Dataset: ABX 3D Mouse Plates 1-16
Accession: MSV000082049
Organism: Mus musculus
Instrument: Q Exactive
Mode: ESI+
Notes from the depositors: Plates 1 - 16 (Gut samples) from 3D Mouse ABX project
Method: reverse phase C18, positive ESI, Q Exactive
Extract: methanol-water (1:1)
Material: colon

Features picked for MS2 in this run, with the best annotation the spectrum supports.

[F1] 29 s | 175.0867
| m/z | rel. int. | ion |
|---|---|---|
| 60.0561 | 107 |  |
| 70.0655 | 237 | C4H8N+ |
| 116.0708 | 162 |  |
| 130.0653 | 458 | C9H8N+ |
| 130.0976 | 66 |  |
| 132.0445 | 415 | C8H6NO+ |
| 151.9383 | 55 |  |
| 157.0763 | 246 | C10H9N2+ |
| 158.0602 | 999 | C10H8NO+ |
| 158.0921 | 48 |  |
| 175.0867 | 252 | C10H11N2O+ (precursor) |
Which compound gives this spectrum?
Composition C10H11N2O+; not identified further. Possibly formed in the source.

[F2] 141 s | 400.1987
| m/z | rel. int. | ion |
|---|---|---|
| 70.0655 | 257 | C4H8N+ |
| 95.8683 | 59 |  |
| 110.0715 | 468 | C5H8N3+ |
| 120.0810 | 136 | C8H10N+ |
| 156.0773 | 999 | C6H10N3O2+ |
| 172.1155 | 67 |  |
| 192.8391 | 55 |  |
| 224.0836 | 67 |  |
| 235.1196 | 112 | C11H15N4O2+ |
| 246.2027 | 62 |  |
| 253.1290 | 68 | C11H17N4O3+ |
| 271.9554 | 58 |  |
| 313.2223 | 60 |  |
Identity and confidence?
C20H26N5O4+; most likely C20H25N5O4 as [M+H]+. No structure assigned. Likely class: Polypeptides.
Ranked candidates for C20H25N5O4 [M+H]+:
  60% NC(Cc1ccccc1)C(=O)N1CCCC1C(=O)NC(Cc1cnc[nH]1)C(=O)O
  12% O=C(O)C(Cc1cnc[nH]1)NC(=O)C(Cc1ccccc1)NC(=O)C1CCCN1
  28% not listed

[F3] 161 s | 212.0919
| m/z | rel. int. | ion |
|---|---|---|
| 70.0655 | 110 | C4H8N+ |
| 106.0653 | 39 | C7H8N+ |
| 120.0446 | 141 | C7H6NO+ |
| 124.0760 | 443 | C7H10NO+ |
| 138.0553 | 41 | C7H8NO2+ |
| 151.0629 | 54 |  |
| 152.0708 | 773 | C8H10NO2+ |
| 162.0553 | 429 | C9H8NO2+ |
| 166.0865 | 598 | C9H12NO2+ |
| 180.0654 | 247 | C9H10NO3+ |
| 184.0963 | 59 | C9H14NO3+ |
| 188.9251 | 48 |  |
| 194.0809 | 437 | C10H12NO3+ |
| 212.0918 | 999 | C10H14NO4+ (precursor) |
What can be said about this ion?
C10H14NO4+; most likely C10H13NO4 as [M+H]+. No structure assigned.

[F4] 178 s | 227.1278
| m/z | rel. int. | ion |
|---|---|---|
| 55.0547 | 176 | C4H7+ |
| 67.0546 | 215 | C5H7+ |
| 69.0338 | 34 | C4H5O+ |
| 79.0544 | 118 | C6H7+ |
| 81.0701 | 82 | C6H9+ |
| 83.0857 | 123 | C6H11+ |
| 93.0700 | 35 | C7H9+ |
| 97.1012 | 551 | C7H13+ |
| 107.0855 | 168 | C8H11+ |
| 109.1013 | 91 | C8H13+ |
| 125.0962 | 622 | C8H13O+ |
| 135.0807 | 74 | C9H11O+ |
| 171.1023 | 68 | C9H15O3+ |
| 189.1122 | 385 | C9H17O4+ |
| 227.1280 | 999 | C12H19O4+ (precursor) |
What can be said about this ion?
Composition C12H19O4+; not identified further.

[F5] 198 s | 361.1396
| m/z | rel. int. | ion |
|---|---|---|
| 70.0654 | 72 | C4H8N+ |
| 112.8862 | 55 |  |
| 213.1024 | 88 | C13H13N2O+ |
| 227.1185 | 75 | C14H15N2O+ |
| 255.1128 | 299 | C15H15N2O2+ |
| 273.1234 | 999 | C15H17N2O3+ |
| 283.1078 | 450 | C16H15N2O3+ |
| 301.1183 | 451 | C16H17N2O4+ |
| 315.1397 | 62 |  |
| 333.1458 | 96 | C17H21N2O5+ |
| 361.1381 | 245 | C18H21N2O6+ (precursor) |
Identity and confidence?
C18H21N2O6+; most likely C18H20N2O6 as [M+H]+. No structure assigned.
Ranked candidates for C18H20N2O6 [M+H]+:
  9% CC1=C(CCC(=O)O)C(=Cc2[nH]c(C=O)c(C)c2CCC(=O)O)NC1=O (in silico)
  3% Cc1c(-c2[nH]c(C=O)c(CCC(=O)O)c2C)[nH]c(C=O)c1CCC(=O)O (in silico)
  3% Cc1c(C=O)[nH]c(-c2[nH]c(C=O)c(C)c2CCC(=O)O)c1CCC(=O)O (in silico)
  85% not listed

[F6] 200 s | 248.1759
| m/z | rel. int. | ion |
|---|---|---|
| 84.9596 | 35 |  |
| 95.0605 | 491 | C5H7N2+ |
| 124.0869 | 33 | C6H10N3+ |
| 138.1029 | 59 | C7H12N3+ |
| 154.1228 | 159 | C9H16NO+ |
| 166.1233 | 24 | C10H16NO+ |
| 174.1031 | 32 | C10H12N3+ |
| 192.9104 | 33 |  |
| 220.1815 | 26 | C13H22N3+ |
| 224.9278 | 20 |  |
| 230.1656 | 353 | C14H20N3+ |
| 248.1759 | 999 | C14H22N3O+ (precursor) |
What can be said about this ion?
C14H22N3O+; most likely C14H21N3O as [M+H]+. No structure assigned.

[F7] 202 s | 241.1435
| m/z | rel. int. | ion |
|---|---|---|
| 57.0340 | 845 | C3H5O+ |
| 67.0547 | 139 | C5H7+ |
| 69.0704 | 45 | C5H9+ |
| 71.0132 | 85 | C3H3O2+ |
| 79.0545 | 460 | C6H7+ |
| 81.0700 | 57 | C6H9+ |
| 83.0494 | 58 | C5H7O+ |
| 83.0857 | 294 | C6H11+ |
| 91.0542 | 43 | C7H7+ |
| 93.0700 | 986 | C7H9+ |
| 95.0858 | 154 | C7H11+ |
| 121.1015 | 999 | C9H13+ |
| 131.0856 | 81 | C10H11+ |
| 139.1116 | 316 | C9H15O+ |
| 149.0961 | 71 | C10H13O+ |
| 167.1071 | 160 | C10H15O2+ |
| 241.1434 | 237 | C13H21O4+ (precursor) |
What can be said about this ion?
Composition C13H21O4+; not identified further.

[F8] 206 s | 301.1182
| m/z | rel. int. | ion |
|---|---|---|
| 227.0822 | 109 | C13H11N2O2+ |
| 227.1178 | 108 | C14H15N2O+ |
| 240.0889 | 44 |  |
| 255.1129 | 999 | C15H15N2O2+ |
| 283.1085 | 85 | C16H15N2O3+ |
| 301.1185 | 104 | C16H17N2O4+ (precursor) |
Best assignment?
C16H17N2O4+; most likely C16H16N2O4 as [M+H]+. No structure assigned.
Ranked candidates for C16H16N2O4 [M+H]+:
  5% C=CC1=C(C)C(=CC2=C(C)C(=CCC(=O)O)C(=O)N2)NC1=O (in silico)
  5% C=CC1=C(C)C(=O)NC1=CC1=C(C)C(=CCC(=O)O)C(=O)N1 (in silico)
  90% not listed

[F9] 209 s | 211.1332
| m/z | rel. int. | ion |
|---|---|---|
| 55.0547 | 188 | C4H7+ |
| 67.0546 | 90 | C5H7+ |
| 79.0545 | 196 | C6H7+ |
| 81.0338 | 999 | C5H5O+ |
| 81.0700 | 266 | C6H9+ |
| 83.0493 | 319 | C5H7O+ |
| 83.0859 | 367 | C6H11+ |
| 86.0967 | 64 |  |
| 91.0542 | 185 | C7H7+ |
| 93.0700 | 110 | C7H9+ |
| 95.0494 | 385 | C6H7O+ |
| 95.0859 | 64 | C7H11+ |
| 105.0700 | 374 | C8H9+ |
| 107.0854 | 70 | C8H11+ |
| 110.0297 | 52 |  |
| 111.0804 | 78 | C7H11O+ |
| 119.0856 | 191 | C9H11+ |
| 121.1013 | 89 | C9H13+ |
| 129.0696 | 64 | C10H9+ |
| 131.0854 | 99 | C10H11+ |
| 133.1015 | 203 | C10H13+ |
| 147.1169 | 224 | C11H15+ |
| 149.0967 | 80 | C10H13O+ |
| 157.1014 | 225 | C12H13+ |
| 175.1119 | 331 | C12H15O+ |
| 193.1229 | 584 | C12H17O2+ |
| 205.9272 | 73 |  |
| 211.1313 | 97 | C12H19O3+ (precursor) |
What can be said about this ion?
Composition C12H19O3+; not identified further.
Ranked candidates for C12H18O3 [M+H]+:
  29% 2-furan-octanoic acid, O=C(O)CCCCCCCc1ccco1
  71% not listed

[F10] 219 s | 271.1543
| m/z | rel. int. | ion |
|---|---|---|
| 57.0340 | 111 | C3H5O+ |
| 67.0545 | 333 | C5H7+ |
| 69.0702 | 90 | C5H9+ |
| 79.0545 | 120 | C6H7+ |
| 81.0701 | 278 | C6H9+ |
| 84.9598 | 120 |  |
| 91.0544 | 344 | C7H7+ |
| 93.0698 | 93 | C7H9+ |
| 105.0696 | 127 | C8H9+ |
| 107.0856 | 419 | C8H11+ |
| 109.1012 | 591 | C8H13+ |
| 123.1168 | 125 | C9H15+ |
| 133.1013 | 999 | C10H13+ |
| 139.1788 | 63 |  |
| 151.1118 | 744 | C10H15O+ |
| 159.0807 | 93 | C11H11O+ |
| 192.9102 | 64 |  |
| 210.9203 | 75 |  |
| 245.7454 | 61 |  |
| 251.9328 | 62 |  |
| 271.1550 | 318 | C14H23O5+ (precursor) |
Best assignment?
Composition C14H23O5+; not identified further.

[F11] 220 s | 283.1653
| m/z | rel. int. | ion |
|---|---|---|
| 55.0184 | 491 | C3H3O+ |
| 55.0546 | 75 | C4H7+ |
| 82.0654 | 52 | C5H8N+ |
| 83.0856 | 65 | C6H11+ |
| 84.0445 | 66 | C4H6NO+ |
| 110.0603 | 233 | C6H8NO+ |
| 111.0806 | 999 | C7H11O+ |
| 127.0867 | 266 | C6H11N2O+ |
| 130.0502 | 227 | C5H8NO3+ |
| 137.0963 | 214 | C9H13O+ |
| 154.1228 | 70 | C9H16NO+ |
| 155.0817 | 59 | C7H11N2O2+ |
| 156.0656 | 67 | C7H10NO3+ |
| 157.0607 | 151 | C6H9N2O3+ |
| 173.0921 | 123 | C7H13N2O3+ |
| 242.0542 | 41 |  |
| 266.1397 | 68 | C14H20NO4+ |
Which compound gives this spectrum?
Composition C14H23N2O4+; not identified further. Likely class: Carboxylic acids and derivatives.

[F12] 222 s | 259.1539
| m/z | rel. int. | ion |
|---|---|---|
| 55.0547 | 157 | C4H7+ |
| 57.0340 | 120 | C3H5O+ |
| 67.0546 | 107 | C5H7+ |
| 69.0338 | 50 | C4H5O+ |
| 79.0544 | 76 | C6H7+ |
| 81.0699 | 40 | C6H9+ |
| 83.0857 | 174 | C6H11+ |
| 93.0700 | 65 | C7H9+ |
| 97.1013 | 763 | C7H13+ |
| 107.0856 | 283 | C8H11+ |
| 109.1014 | 47 | C8H13+ |
| 125.0962 | 999 | C8H13O+ |
| 135.0805 | 191 | C9H11O+ |
| 153.0911 | 168 | C9H13O2+ |
| 157.1225 | 52 | C9H17O2+ |
| 171.1017 | 100 | C9H15O3+ |
| 189.1122 | 389 | C9H17O4+ |
| 203.1278 | 352 | C10H19O4+ |
| 259.1543 | 349 | C13H23O5+ (precursor) |
Identity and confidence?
C13H23O5+; most likely C13H22O5 as [M+H]+. No structure assigned. Likely class: Fatty Acyls.
Ranked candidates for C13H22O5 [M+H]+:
  5% COC(=O)CCCCCCCC(=O)OCC1CO1 (in silico)
  4% 9-[(3-methyloxiran-2-yl)methoxy]-9-oxononanoic acid, CC1OC1COC(=O)CCCCCCCC(=O)O
  3% 10-(oxiran-2-ylmethoxy)-10-oxodecanoic acid, O=C(O)CCCCCCCCC(=O)OCC1CO1
  88% not listed

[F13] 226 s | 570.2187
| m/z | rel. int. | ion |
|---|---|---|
| 70.0654 | 148 | C4H8N+ |
| 72.0811 | 64 | C4H10N+ |
| 84.0446 | 47 | C4H6NO+ |
| 84.0810 | 141 | C5H10N+ |
| 86.0964 | 307 | C5H12N+ |
| 104.1070 | 423 | C5H14NO+ |
| 129.1020 | 64 |  |
| 184.0736 | 999 | C9H12O4+• |
| 534.1964 | 64 | C26H32NO11+ |
| 544.4084 | 43 |  |
| 552.2077 | 75 | C26H34NO12+ |
Which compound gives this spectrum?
Formula only (level 4): ion C26H36NO13+; adduct uncertain.

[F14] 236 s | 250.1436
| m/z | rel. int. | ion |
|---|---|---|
| 79.0544 | 48 | C6H7+ |
| 81.0701 | 231 | C6H9+ |
| 109.0650 | 300 | C7H9O+ |
| 114.0549 | 20 | C5H8NO2+ |
| 122.0600 | 46 | C7H8NO+ |
| 135.0804 | 27 | C9H11O+ |
| 140.0707 | 301 | C7H10NO2+ |
| 142.0864 | 56 | C7H12NO2+ |
| 168.0658 | 483 | C8H10NO3+ |
| 180.0657 | 21 | C9H10NO3+ |
| 203.9381 | 24 |  |
| 204.1387 | 82 | C13H18NO+ |
| 222.1487 | 24 | C13H20NO2+ |
| 226.9547 | 24 |  |
| 250.1439 | 999 | C14H20NO3+ (precursor) |
Identity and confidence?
Composition C14H20NO3+; not identified further.

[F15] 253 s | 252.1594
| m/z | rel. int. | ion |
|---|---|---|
| 55.0184 | 120 | C3H3O+ |
| 55.0547 | 43 | C4H7+ |
| 83.0856 | 34 | C6H11+ |
| 96.0809 | 65 | C6H10N+ |
| 111.0806 | 319 | C7H11O+ |
| 136.0757 | 24 | C8H10NO+ |
| 142.0867 | 59 | C7H12NO2+ |
| 206.1541 | 149 | C13H20NO+ |
| 229.0750 | 13 |  |
| 234.1494 | 131 | C14H20NO2+ |
| 252.1595 | 999 | C14H22NO3+ (precursor) |
Identity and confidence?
C14H22NO3+; most likely C14H21NO3 as [M+H]+. No structure assigned.

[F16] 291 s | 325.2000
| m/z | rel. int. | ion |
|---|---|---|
| 55.0547 | 81 | C4H7+ |
| 57.0340 | 375 |  |
| 67.0545 | 285 | C5H7+ |
| 81.0701 | 311 | C6H9+ |
| 83.0493 | 83 | C5H7O+ |
| 93.0700 | 83 | C7H9+ |
| 95.0494 | 81 | C6H7O+ |
| 95.0856 | 231 | C7H11+ |
| 97.0648 | 250 | C6H9O+ |
| 97.1012 | 278 | C7H13+ |
| 107.0490 | 244 | C7H7O+ |
| 107.0858 | 203 | C8H11+ |
| 109.0654 | 97 | C7H9O+ |
| 119.0858 | 215 | C9H11+ |
| 121.0647 | 116 | C8H9O+ |
| 121.1014 | 114 | C9H13+ |
| 123.0804 | 215 | C8H11O+ |
| 125.0595 | 258 | C7H9O2+ |
| 125.0961 | 193 | C8H13O+ |
| 135.0807 | 243 | C9H11O+ |
| 147.0805 | 85 | C10H11O+ |
| 159.0804 | 466 | C11H11O+ |
| 233.1546 | 622 |  |
| 251.1651 | 110 |  |
| 271.1686 | 470 | C18H23O2+ |
| 289.1801 | 999 | C18H25O3+ |
| 307.1905 | 261 | C18H27O4+ |
| 325.2024 | 110 | C18H29O5+ (precursor) |
What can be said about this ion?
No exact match. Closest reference: FA 18:2;O3 ([M+H-H2O]+ 311.2217), shifted by +13.9793 (+O -H2). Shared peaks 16, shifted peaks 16. That gives C18H29O5+. The formula is firmer than the structure.

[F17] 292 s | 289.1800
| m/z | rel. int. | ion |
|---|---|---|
| 57.0341 | 175 | C3H5O+ |
| 67.0545 | 100 | C5H7+ |
| 79.0545 | 128 | C6H7+ |
| 81.0701 | 115 | C6H9+ |
| 83.0493 | 48 | C5H7O+ |
| 83.0856 | 47 | C6H11+ |
| 91.0543 | 109 | C7H7+ |
| 95.0856 | 80 | C7H11+ |
| 105.0700 | 47 | C8H9+ |
| 107.0493 | 120 | C7H7O+ |
| 107.0857 | 95 | C8H11+ |
| 109.0649 | 83 | C7H9O+ |
| 117.0697 | 80 | C9H9+ |
| 119.0859 | 144 | C9H11+ |
| 121.0651 | 99 | C8H9O+ |
| 131.0858 | 107 | C10H11+ |
| 133.1010 | 49 | C10H13+ |
| 135.0801 | 151 | C9H11O+ |
| 145.1016 | 89 | C11H13+ |
| 147.0806 | 103 | C10H11O+ |
| 159.0807 | 366 | C11H11O+ |
| 161.0966 | 119 | C11H13O+ |
| 163.0756 | 90 | C10H11O2+ |
| 173.0963 | 82 | C12H13O+ |
| 233.1543 | 132 | C15H21O2+ |
| 253.1593 | 48 |  |
| 271.1691 | 238 | C18H23O2+ |
| 289.1800 | 999 | C18H25O3+ (precursor) |
Identity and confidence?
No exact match. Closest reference: FA 18:4;O ([M+H-H2O]+ 275.2006), shifted by +13.9793 (+O -H2). 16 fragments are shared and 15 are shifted. That gives C18H25O3+. The link is tentative. Co-elutes with F16, which gives this ion as a fragment: possibly formed in the source.

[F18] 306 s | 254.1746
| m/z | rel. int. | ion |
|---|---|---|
| 55.0184 | 75 | C3H3O+ |
| 69.0702 | 46 | C5H9+ |
| 81.0700 | 71 | C6H9+ |
| 83.0856 | 87 | C6H11+ |
| 95.0854 | 80 | C7H11+ |
| 96.0808 | 44 | C6H10N+ |
| 98.0966 | 39 | C6H12N+ |
| 111.0806 | 257 | C7H11O+ |
| 124.0760 | 198 | C7H10NO+ |
| 208.1699 | 899 | C13H22NO+ |
| 254.1751 | 999 | C14H24NO3+ (precursor) |
What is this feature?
Composition C14H24NO3+; not identified further.

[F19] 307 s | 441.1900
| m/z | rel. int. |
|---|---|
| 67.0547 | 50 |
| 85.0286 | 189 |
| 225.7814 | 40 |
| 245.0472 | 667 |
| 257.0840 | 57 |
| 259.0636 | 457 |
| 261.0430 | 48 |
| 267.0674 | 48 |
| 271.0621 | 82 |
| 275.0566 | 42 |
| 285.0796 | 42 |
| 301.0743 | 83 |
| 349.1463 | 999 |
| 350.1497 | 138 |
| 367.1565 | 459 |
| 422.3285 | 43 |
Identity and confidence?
No annotation.

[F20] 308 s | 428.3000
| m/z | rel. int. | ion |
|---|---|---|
| 60.0448 | 77 | C2H6NO+ |
| 67.0547 | 136 | C5H7+ |
| 71.0860 | 66 | C5H11+ |
| 81.0703 | 94 | C6H9+ |
| 93.0702 | 118 | C7H9+ |
| 95.0855 | 71 | C7H11+ |
| 99.0803 | 71 | C6H11O+ |
| 105.0699 | 57 | C8H9+ |
| 107.0857 | 76 | C8H11+ |
| 147.1168 | 80 | C11H15+ |
| 154.1228 | 404 | C9H16NO+ |
| 161.1326 | 115 | C12H17+ |
| 173.1183 | 62 | C9H17O3+ |
| 185.1326 | 66 | C14H17+ |
| 243.0920 | 109 |  |
| 259.2065 | 348 |  |
| 270.1699 | 84 | C14H24NO4+ |
| 276.2321 | 673 | C18H30NO+ |
| 277.2160 | 320 | C18H29O2+ |
| 283.1213 | 100 |  |
| 294.2434 | 382 | C18H32NO2+ |
| 318.2442 | 134 | C20H32NO2+ |
| 336.2532 | 95 | C20H34NO3+ |
| 350.2701 | 113 | C21H36NO3+ |
| 368.2799 | 999 | C21H38NO4+ |
| 392.2778 | 114 |  |
| 410.2916 | 819 | C23H40NO5+ |
| 411.2938 | 76 |  |
Identity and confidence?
Composition C23H42NO6+; not identified further.

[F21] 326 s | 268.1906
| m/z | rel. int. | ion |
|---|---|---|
| 55.0182 | 94 | C3H3O+ |
| 55.0547 | 88 | C4H7+ |
| 56.0500 | 34 | C3H6N+ |
| 67.0546 | 95 | C5H7+ |
| 69.0702 | 48 | C5H9+ |
| 79.0543 | 31 | C6H7+ |
| 81.0701 | 136 | C6H9+ |
| 83.0857 | 115 | C6H11+ |
| 84.0809 | 33 | C5H10N+ |
| 93.0698 | 44 | C7H9+ |
| 95.0857 | 75 | C7H11+ |
| 96.0444 | 187 | C5H6NO+ |
| 97.1011 | 39 | C7H13+ |
| 107.0859 | 49 | C8H11+ |
| 111.0806 | 262 | C7H11O+ |
| 112.1121 | 79 | C7H14N+ |
| 138.0913 | 104 | C8H12NO+ |
| 166.1230 | 33 | C10H16NO+ |
| 222.1857 | 688 | C14H24NO+ |
| 238.2522 | 40 |  |
| 245.0473 | 191 |  |
| 268.1910 | 999 | C15H26NO3+ (precursor) |
Best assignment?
C15H26NO3+; most likely C15H25NO3 as [M+H]+. No structure assigned. Likely class: Carboxylic acids and derivatives.

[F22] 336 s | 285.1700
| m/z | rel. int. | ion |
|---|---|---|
| 57.0340 | 157 | C3H5O+ |
| 67.0547 | 181 | C5H7+ |
| 79.0545 | 131 | C6H7+ |
| 81.0337 | 875 | C5H5O+ |
| 81.0702 | 221 | C6H9+ |
| 83.0858 | 434 | C6H11+ |
| 85.0286 | 498 | C4H5O2+ |
| 91.0543 | 165 | C7H7+ |
| 93.0699 | 168 | C7H9+ |
| 95.0493 | 342 | C6H7O+ |
| 97.0649 | 74 | C6H9O+ |
| 105.0699 | 144 | C8H9+ |
| 107.0857 | 132 | C8H11+ |
| 111.0806 | 208 | C7H11O+ |
| 119.0858 | 276 | C9H11+ |
| 121.1015 | 146 | C9H13+ |
| 123.1168 | 65 | C9H15+ |
| 129.0695 | 130 | C10H9+ |
| 131.0856 | 72 | C10H11+ |
| 133.1012 | 79 | C10H13+ |
| 147.1170 | 258 | C11H15+ |
| 149.0965 | 58 | C10H13O+ |
| 157.1014 | 236 | C12H13+ |
| 175.1124 | 305 | C12H15O+ |
| 193.1226 | 999 | C12H17O2+ |
| 194.1259 | 58 |  |
| 211.1330 | 721 | C12H19O3+ |
| 285.1696 | 552 | C15H25O5+ (precursor) |
Which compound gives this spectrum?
Composition C15H25O5+; not identified further. Likely class: Fatty Acyls.
